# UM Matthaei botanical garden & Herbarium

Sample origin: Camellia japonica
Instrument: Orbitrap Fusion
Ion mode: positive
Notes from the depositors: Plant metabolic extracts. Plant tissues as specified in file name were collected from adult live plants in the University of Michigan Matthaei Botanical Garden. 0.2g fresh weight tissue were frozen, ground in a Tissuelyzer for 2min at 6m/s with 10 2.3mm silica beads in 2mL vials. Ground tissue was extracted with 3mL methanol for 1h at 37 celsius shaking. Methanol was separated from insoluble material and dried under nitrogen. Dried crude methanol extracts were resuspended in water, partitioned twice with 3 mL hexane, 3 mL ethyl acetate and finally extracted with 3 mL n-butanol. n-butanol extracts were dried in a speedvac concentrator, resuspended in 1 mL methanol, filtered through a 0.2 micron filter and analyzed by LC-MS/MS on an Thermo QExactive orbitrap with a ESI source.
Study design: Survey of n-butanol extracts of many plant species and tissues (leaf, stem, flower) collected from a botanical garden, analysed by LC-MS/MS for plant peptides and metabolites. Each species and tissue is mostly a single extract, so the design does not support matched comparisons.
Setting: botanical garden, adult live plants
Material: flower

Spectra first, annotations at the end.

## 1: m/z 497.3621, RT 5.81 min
81.0703 8 C6H9+
95.0860 21 C7H11+
107.0857 13 C8H11+
109.1012 18 C8H13+
119.0855 8 C9H11+
121.1009 13 C9H13+
123.1168 8 C9H15+
133.1013 10 C10H13+
135.1166 12 C10H15+
137.1323 7 C10H17+
147.1169 17 C11H15+
149.1324 10 C11H17+
159.1167 12 C12H15+
161.1321 10 C12H17+
163.1479 7 C12H19+
173.1322 8 C13H17+
175.1481 10 C13H19+
185.1327 10 C14H17+
187.1479 10 C14H19+
189.1635 15 C14H21+
191.1793 60 C14H23+
199.1478 13 C15H19+
201.1638 14 C15H21+
203.1799 18 C15H23+
205.1949 8 C15H25+
211.1478 9 C16H19+
217.1589 8 C15H21O+
217.1942 13 C16H25+
247.1696 8 C16H23O2+
265.1947 7 C20H25+
407.3307 7 C29H43O+ (C3H6O3 lost)
419.3302 17 C30H43O+ (C2H6O3 lost)
437.3413 41 C30H45O2+ (C2H4O2 lost)
467.3516 14 C31H47O3+ (CH2O lost)
479.3531 27 C32H47O3+ (H2O lost)
497.3621 100 precursor
## 2: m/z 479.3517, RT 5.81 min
95.0859 14 C7H11+
109.1014 8 C8H13+
119.0857 7 C9H11+
121.1013 9 C9H13+
123.1171 9 C9H15+
135.1167 13 C10H15+
147.1166 11 C11H15+
149.1323 8 C11H17+
159.1169 13 C12H15+
161.1320 12 C12H17+
171.1166 8 C13H15+
173.1328 9 C13H17+
175.1481 10 C13H19+
183.1178 7 C14H15+
185.1318 14 C14H17+
187.1484 14 C14H19+
189.1636 26 C14H21+
191.1796 9 C14H23+
197.1320 9 C15H17+
199.1479 19 C15H19+
201.1637 11 C15H21+
203.1795 9 C15H23+
209.1326 7 C16H17+
211.1478 19 C16H19+
213.1640 11 C16H21+
215.1796 8 C16H23+
265.1951 18 C20H25+
271.1692 10 C18H23O2+
311.2008 13 C21H27O2+ (C11H20O lost)
325.2166 11 C22H29O2+ (C10H18O lost)
389.3201 8 C29H41+ (C3H6O3 lost)
401.3202 23 C30H41+ (C2H6O3 lost)
419.3297 30 C30H43O+ (C2H4O2 lost)
449.3414 12 C31H45O2+ (CH2O lost)
461.3403 24 C32H45O2+ (H2O lost)
479.3520 100 precursor
## 3: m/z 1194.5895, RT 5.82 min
85.0289 20 C4H5O2+
91.0394 17 C3H7O3+
95.0861 3
97.0287 12 C5H5O2+
103.0393 2
127.0389 28 C6H7O3+
137.1324 2
141.0181 31 C6H5O4+
145.0494 48 C6H9O4+
159.0287 13 C6H7O5+
163.0599 100 C6H11O5+
177.0392 2
177.1636 2
185.1331 2
189.1638 2
191.1795 11 C14H23+
199.1481 2
203.1799 3
285.0596 4
303.0703 3
321.0804 11
325.1116 5
339.0915 19 C12H19O11+
389.3193 3
401.3199 4
407.3298 2
419.3294 6
437.3403 13 C30H45O2+
449.3384 6
455.3485 2
461.3401 4
467.3497 2
479.3521 11 C32H47O3+
497.3615 22 C32H49O4+
722.9532 2
1045.3689 2
## 4: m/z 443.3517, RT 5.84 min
85.0654 5 C5H9O+
95.0856 7 C7H11+
107.0855 5 C8H11+
109.0649 6 C7H9O+
109.1011 9 C8H13+
111.0808 19 C7H11O+
121.1014 6 C9H13+
123.1167 8 C9H15+
127.0751 10 C7H11O2+
135.1171 7 C10H15+
137.1317 6 C10H17+
147.1167 11 C11H15+
149.1325 7 C11H17+
159.1171 5 C12H15+
161.1326 5 C12H17+
163.1114 6 C11H15O+
175.1482 8 C13H19+
177.1272 5 C12H17O+
187.1480 7 C14H19+
189.1636 68 C14H21+
191.1795 25 C14H23+
201.1640 15 C15H21+
207.1735 15 C14H23O+
217.1584 5 C15H21O+
217.1942 5
221.1536 14 C14H21O2+
223.1688 5 C14H23O2+
235.1688 13 C15H23O2+
239.1631 9
255.2096 6
281.2252 9
299.2365 49 C21H31O+ (C8H16O2 lost)
317.2471 33 C21H33O2+ (C8H14O lost)
407.3305 11 C29H43O+ (2 H2O lost)
425.3401 37 C29H45O2+ (H2O lost)
443.3513 100 precursor
## 5: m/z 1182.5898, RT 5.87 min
85.0289 24 C4H5O2+
91.0393 18 C3H7O3+
95.0857 2
97.0287 18 C5H5O2+
109.1017 2
115.0387 2
127.0390 29 C6H7O3+
141.0181 32 C6H5O4+
145.0494 47 C6H9O4+
159.0289 11 C6H7O5+
163.0599 100 C6H11O5+
163.1468 2
177.0390 4
183.1165 2
185.1328 3
189.1633 3
191.1801 2
199.1475 6 C15H19+
201.1632 2
207.1740 3
217.1585 2
217.1956 2
251.1782 2
285.0593 4
303.0715 5 C12H15O9+
315.1604 1
321.0811 15 C12H17O10+
325.1125 3
339.0922 17 C12H19O11+
389.3197 28 C29H41+
407.3301 58 C29H43O+
425.3404 9 C29H45O2+
449.3409 8 C31H45O2+
467.3532 10 C31H47O3+
583.3704 3
601.3767 3
## 6: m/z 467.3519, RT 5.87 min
95.0859 6 C7H11+
107.0860 3
109.1014 5 C8H13+
119.0857 3
121.1012 3
123.1169 2
133.1013 2
135.1167 4 C10H15+
147.1167 4
149.1319 2
159.1174 3
161.1320 6 C12H17+
163.1480 2
171.1169 4
173.1325 2
175.1483 5 C13H19+
183.1165 3
185.1321 13 C14H17+
187.1479 4 C14H19+
189.1636 8 C14H21+
191.1791 2
199.1483 11 C15H19+
201.1641 5 C15H21+
203.1788 3
207.1744 2
217.1952 5 C16H25+
227.1796 3
239.1781 2
241.1941 2
251.1793 3
253.1945 5 C19H25+
255.2108 13 C19H27+
267.2101 6 C20H27+
389.3193 7 C29H41+ (C2H6O3 lost)
407.3302 100 C29H43O+ (C2H4O2 lost)
467.3507 6 precursor
## 7: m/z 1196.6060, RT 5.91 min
85.0288 23 C4H5O2+
88.0593 5
91.0394 17 C3H7O3+
97.0287 12 C5H5O2+
127.0389 28 C6H7O3+
141.0181 33 C6H5O4+
145.0495 52 C6H9O4+
159.0284 17 C6H7O5+
163.0600 100 C6H11O5+
191.1779 7
231.1745 8 C16H23O+
321.0808 12 C12H17O10+
325.1133 7 C12H21O10+
339.0911 21 C12H19O11+
391.3349 29 C29H43+
421.3464 25 C30H45O+
437.3398 10
438.3398 8
439.3536 17
456.1189 5 C12H26NO17+
629.2421 6
698.8402 6
747.1093 7 C25H31O26+
752.8135 7
777.9288 6
813.2116 7
## 8: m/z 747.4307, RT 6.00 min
61.0291 5 C2H5O2+
81.0704 5 C6H9+
85.0289 16 C4H5O2+
91.0393 12 C3H7O3+
95.0858 9 C7H11+
97.0287 12 C5H5O2+
109.1015 7 C8H13+
127.0391 12 C6H7O3+
135.1166 5 C10H15+
137.1328 7 C10H17+
141.0182 29 C6H5O4+
145.0496 11 C6H9O4+
147.1170 7 C11H15+
149.1322 14 C11H17+
159.0284 6 C6H7O5+
161.1325 5 C12H17+
163.0600 12 C6H11O5+
163.1479 26 C12H19+
175.1483 9 C13H19+
177.1636 12 C13H21+
187.1481 23 C14H19+
189.1639 24 C14H21+
201.1631 11 C15H21+
203.1789 12 C15H23+
213.1640 4 C16H21+
215.1791 14 C16H23+
227.1792 7 C17H23+
229.1953 6 C17H25+
241.1958 8 C18H25+
243.2104 5 C18H27+
253.1948 13 C19H25+
255.2106 17 C19H27+
267.2114 10 C20H27+
269.2253 6
391.3354 100 C29H43+
409.3474 13 C29H45O+
## 9: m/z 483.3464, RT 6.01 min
85.0290 12 C4H5O2+
91.0391 8 C3H7O3+
93.0699 8 C7H9+
95.0858 23 C7H11+
97.0286 8 C5H5O2+
107.0858 9 C8H11+
109.1012 8 C8H13+
119.0859 10 C9H11+
121.1012 16 C9H13+
127.0389 11 C6H7O3+
133.1012 7 C10H13+
135.1168 22 C10H15+
145.0495 13 C6H9O4+
145.1009 6 C11H13+
147.1172 9 C11H15+
149.1325 7 C11H17+
161.1324 10 C12H17+
173.1319 7 C13H17+
187.1483 14 C14H19+
189.1631 30 C14H21+
191.1792 87 C14H23+
201.1268 24 C14H17O+
201.1637 11 C15H21+
203.1426 10 C14H19O+
203.1799 17 C15H23+
215.1429 24 C15H19O+
215.1782 7
217.1946 8 C16H25+
261.1480 33 C16H21O3+
275.1637 23 C17H23O3+
313.2515 27
405.3152 44 C29H41O+ (C2H6O3 lost)
423.3264 27 C29H43O2+ (C2H4O2 lost)
441.3366 18 C29H45O3+ (C2H2O lost)
465.3366 28 C31H45O3+ (H2O lost)
483.3461 100 precursor
## 10: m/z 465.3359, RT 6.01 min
81.0704 9 C6H9+
93.0704 8 C7H9+
95.0858 24 C7H11+
107.0857 6 C8H11+
109.1016 16 C8H13+
123.1170 11 C9H15+
135.1171 10 C10H15+
137.1325 15 C10H17+
147.1167 10 C11H15+
173.1324 6 C13H17+
189.1636 14 C14H21+
191.1797 14 C14H23+
201.1274 15 C14H17O+
201.1634 10 C15H21+
203.1435 7 C14H19O+
203.1800 9 C15H23+
213.1273 8 C15H17O+
215.1434 25 C15H19O+
217.1956 7 C16H25+
227.1427 8 C16H19O+
239.1420 6
241.1584 10 C17H21O+
253.1580 23 C18H21O+
255.1749 17 C18H23O+
261.1479 22 C16H21O3+
269.1895 7 C19H25O+ (C12H20O2 lost)
275.1642 44 C17H23O3+ (C14H22 lost)
313.1799 8 C20H25O3+ (C11H20 lost)
313.2518 40 C22H33O+ (C9H12O2 lost)
315.1952 18 C20H27O3+ (C11H18 lost)
327.1940 8
387.3039 10 C29H39+ (C2H6O3 lost)
405.3147 80 C29H41O+ (C2H4O2 lost)
423.3248 13 C29H43O2+ (C2H2O lost)
447.3275 6 C31H43O2+ (H2O lost)
465.3360 100 precursor
## 11: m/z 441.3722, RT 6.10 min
81.0705 10 C6H9+
95.0860 19 C7H11+
109.1015 21 C8H13+
121.1016 10 C9H13+
123.1169 14 C9H15+
133.1015 10 C10H13+
135.1166 15 C10H15+
137.1324 10 C10H17+
149.1327 17 C11H17+
159.1171 9 C12H15+
161.1328 11 C12H17+
163.1479 14 C12H19+
173.1324 10 C13H17+
175.1480 24 C13H19+
177.1633 15 C13H21+
179.1429 11 C12H19O+
187.1476 13 C14H19+
189.1634 30 C14H21+
191.1792 36 C14H23+
193.1590 18 C13H21O+
201.1635 17 C15H21+
203.1792 42 C15H23+
205.1586 11 C14H21O+
205.1946 18 C15H25+
207.1744 16 C14H23O+
215.1790 49 C16H23+
217.1954 13 C16H25+
219.1741 13 C15H23O+
221.1894 11 C15H25O+
229.1956 10 C17H25+
233.1895 60 C16H25O+
247.2056 11 C17H27O+ (C13H22O lost)
273.2216 10 C19H29O+ (C11H20O lost)
405.3529 15 C30H45+ (2 H2O lost)
423.3617 68 C30H47O+ (H2O lost)
441.3732 100 precursor
## 12: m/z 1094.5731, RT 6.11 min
85.0288 19 C4H5O2+
91.0393 9 C3H7O3+
97.0287 20 C5H5O2+
115.0392 9 C5H7O3+
127.0390 18 C6H7O3+
133.0494 14 C5H9O4+
141.0181 32 C6H5O4+
145.0494 27 C6H9O4+
149.1323 3
159.0288 13 C6H7O5+
163.0599 58 C6H11O5+
163.1477 4
175.1480 3
177.0394 4
177.1638 3
187.1479 3
189.1641 6 C14H21+
191.1796 4
201.1633 10 C15H21+
203.1799 3
217.1950 3
219.0501 3
241.0700 4 C11H13O6+
253.1943 5 C19H25+
257.2258 3
259.0808 5 C11H15O7+
273.0601 8 C11H13O8+
291.0700 4
295.1019 10 C11H19O9+
303.0697 3
309.0811 5 C11H17O10+
321.0811 8 C12H17O10+
339.0915 14 C12H19O11+
391.3352 38 C29H43+
409.3459 100 C29H45O+
427.3563 3
## 13: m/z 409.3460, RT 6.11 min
81.0704 4 C6H9+
95.0858 8 C7H11+
107.0858 4 C8H11+
109.1015 5 C8H13+
121.1012 4 C9H13+
123.1170 3 C9H15+
135.1169 5 C10H15+
137.1323 3 C10H17+
147.1165 3 C11H15+
149.1322 5 C11H17+
161.1324 5 C12H17+
163.1479 18 C12H19+
175.1479 4 C13H19+
177.1636 14 C13H21+
179.1430 2 C12H19O+
187.1478 12 C14H19+
189.1636 12 C14H21+
191.1429 3 C13H19O+
191.1794 4 C14H23+
201.1635 14 C15H21+
203.1790 6 C15H23+
207.1742 3 C14H23O+
215.1796 5 C16H23+ (C13H22O lost)
217.1948 6 C16H25+ (C13H20O lost)
229.1588 3 C16H21O+ (C13H24 lost)
229.1947 5 C17H25+ (C12H20O lost)
241.1949 3 C18H25+ (C11H20O lost)
243.2105 4 C18H27+ (C11H18O lost)
253.1944 5 C19H25+ (C10H20O lost)
255.2104 11 C19H27+ (C10H18O lost)
257.2259 18 C19H29+ (C10H16O lost)
267.2104 3 C20H27+ (C9H18O lost)
269.2260 19 C20H29+ (C9H16O lost)
285.2216 3 C20H29O+ (C9H16 lost)
391.3356 14 C29H43+ (H2O lost)
409.3460 100 precursor
## 14: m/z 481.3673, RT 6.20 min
95.0859 37 C7H11+
107.0857 17 C8H11+
109.1017 23 C8H13+
119.0856 14 C9H11+
121.1013 22 C9H13+
123.1170 18 C9H15+
133.1014 15 C10H13+
135.1165 28 C10H15+
137.1326 23 C10H17+
149.1322 24 C11H17+
157.1013 20 C12H13+
159.1170 13 C12H15+
161.1325 16 C12H17+
163.1481 22 C12H19+
171.1164 16 C13H15+
173.1324 16 C13H17+
175.1484 28 C13H19+
177.1634 22 C13H21+
185.1322 13 C14H17+
187.1478 29 C14H19+
189.1640 40 C14H21+
191.1794 56 C14H23+
199.1478 19 C15H19+
201.1635 47 C15H21+
203.1795 45 C15H23+
213.1635 65 C16H21+
215.1788 24 C16H23+
217.1949 12 C16H25+
227.1785 23
231.1741 36 C16H23O+
241.1946 16 C18H25+
291.1949 13 C18H27O3+ (C14H22 lost)
391.3354 100 C29H43+ (C3H6O3 lost)
403.3348 71 C30H43+ (C2H6O3 lost)
421.3459 78 C30H45O+ (C2H4O2 lost)
481.3674 23 precursor
## 15: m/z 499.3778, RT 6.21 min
81.0704 8 C6H9+
95.0860 13 C7H11+
109.1015 12 C8H13+
119.0859 12 C9H11+
121.1016 7 C9H13+
123.1171 7 C9H15+
135.1168 10 C10H15+
147.1168 7 C11H15+
161.1325 9 C12H17+
175.1482 14 C13H19+
179.1430 7 C12H19O+
187.1481 13 C14H19+
189.1636 25 C14H21+
191.1795 17 C14H23+
199.1475 13 C15H19+
201.1637 27 C15H21+
203.1792 24 C15H23+
207.1746 7 C14H23O+
213.1631 27 C16H21+
215.1796 18 C16H23+
227.1793 7 C17H23+
229.1949 8 C17H25+
231.1742 25 C16H23O+
241.1947 11 C18H25+
243.2108 7 C18H27+
253.1954 15 C19H25+
255.2106 10 C19H27+
267.2108 7 C20H27+
271.2057 11 C19H27O+
291.1962 10 C18H27O3+
391.3345 9
403.3347 12 C30H43+ (C2H8O4 lost)
409.3461 100 C29H45O+ (C3H6O3 lost)
421.3469 40 C30H45O+ (C2H6O3 lost)
439.3571 28 C30H47O2+ (C2H4O2 lost)
499.3774 12 precursor
## 16: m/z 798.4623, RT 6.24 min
61.0293 4
82.9655 4
85.0292 12 C4H5O2+
91.0397 11 C3H7O3+
95.0863 16 C7H11+
115.9698 4
125.9321 4
127.0395 15 C6H7O3+
141.0181 20 C6H5O4+
145.0490 19 C6H9O4+
159.0289 11 C6H7O5+
163.0599 36 C6H11O5+
191.1794 6 C14H23+
233.1527 4
313.2523 5 C22H33O+
384.0517 4
407.3300 100 C29H43O+
423.2218 4 C19H35O10+
425.3401 28 C29H45O2+
435.2517 4 C28H35O4+
453.4047 4
## 17: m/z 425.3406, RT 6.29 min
81.0704 3
95.0859 56 C7H11+
107.0859 4
109.1016 6 C8H13+
119.0857 3
121.1014 6 C9H13+
123.1172 4
133.1013 3
135.1169 7 C10H15+
137.1323 5 C10H17+
147.1176 4
149.1325 7 C11H17+
159.1164 3
161.1323 4
163.1480 3
175.1477 7 C13H19+
187.1479 5 C14H19+
189.1635 22 C14H21+
191.1792 31 C14H23+
193.1590 3
199.1481 4
201.1635 7 C15H21+
203.1428 11 C14H19O+
203.1790 8 C15H23+
205.1587 3
207.1750 4 C14H23O+
217.1587 16 C15H21O+
219.1740 4
229.1584 3
233.1532 6 C15H21O2+ (C14H24 lost)
257.1891 4
271.2044 3
313.2519 16 C22H33O+ (C7H12O lost)
389.3197 5 C29H41+ (2 H2O lost)
407.3301 100 C29H43O+ (H2O lost)
425.3406 65 precursor
## 18: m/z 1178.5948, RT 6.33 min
85.0289 13 C4H5O2+
91.0394 9
97.0286 27
127.0391 39 C6H7O3+
141.0180 27 C6H5O4+
145.0494 20 C6H9O4+
150.8963 5
159.0285 10 C6H7O5+
163.0601 51 C6H11O5+
166.1628 6
187.0601 100 C8H11O5+
191.1793 36 C14H23+
205.0704 74 C8H13O6+
211.9129 6
363.0912 9 C14H19O11+
421.3466 9
427.3617 8
439.3575 78 C30H47O2+
457.3672 9

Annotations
1 (497.3621): Ion formula C32H49O4+; adduct and structure open. Confidence 1.00. Co-elutes with 3, which gives this ion as a fragment: possibly formed in the source.
2 (479.3517): Ion formula C32H47O3+; adduct and structure open. Confidence 1.00. Possibly an in-source product of 1.
3 (1194.5895): Ion C56H92NO26+, likely [M+NH4]+ of C56H88O26; structure open.
4 (443.3517): Ion formula C29H47O3+; adduct and structure open. Confidence 1.00.
5 (1182.5898): Ion C55H92NO26+, likely [M+NH4]+ of C55H88O26; structure open. Confidence 0.94.
6 (467.3519): Ion formula C31H47O3+; adduct and structure open. Confidence 0.99.
7 (1196.6060): Ion C56H94NO26+, likely [M+NH4]+ of C56H90O26; structure open. Confidence 0.97.
8 (747.4307): Ion formula C41H63O12+; adduct and structure open.
9 (483.3464): Precursor ion composition C31H47O4+; no structure assigned.
10 (465.3359): Ion formula C31H45O3+; adduct and structure open. Class: Prenol lipids. Co-elutes with 9, which gives this ion as a fragment: possibly formed in the source.
11 (441.3722): Ion formula C30H49O2+; adduct and structure open. Confidence 1.00.
12 (1094.5731): Ion C52H88NO23+, likely [M+NH4]+ of C52H84O23; structure open. Confidence 0.98.
13 (409.3460): Ion formula C29H45O+; adduct and structure open. Possibly an in-source product of 12.
14 (481.3673): Ion formula C32H49O3+; adduct and structure open. Class: Prenol lipids. Confidence 1.00.
15 (499.3778): Ion formula C32H51O4+; adduct and structure open.
16 (798.4623): Ion C41H68NO14+, likely [M+NH4]+ of C41H64O14; structure open. Confidence 0.99.
17 (425.3406): Ion formula C29H45O2+; adduct and structure open. May be an in-source fragment. Confidence 1.00. May be an in-source fragment of 16.
18 (1178.5948): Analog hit: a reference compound | CC1(C)CCC2(C(=O)OC3OC(CO)C(O)C(O)C3O)CCC3(C)C(=CCC4C5(C)CCC(OC6OC(C(=O)O)C(OC7OC(CO)C(O)C(O)C7O)C(O)C6OC6OC(CO)C(O)C(O)C6O)C(C)(C)C5CCC43C)C2C1 | [M+NH4]+ | delta +42.0106 | +C2H2O. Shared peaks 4, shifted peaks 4. That gives C56H88O25 ([M+NH4]+). Treat the relationship as a lead only.
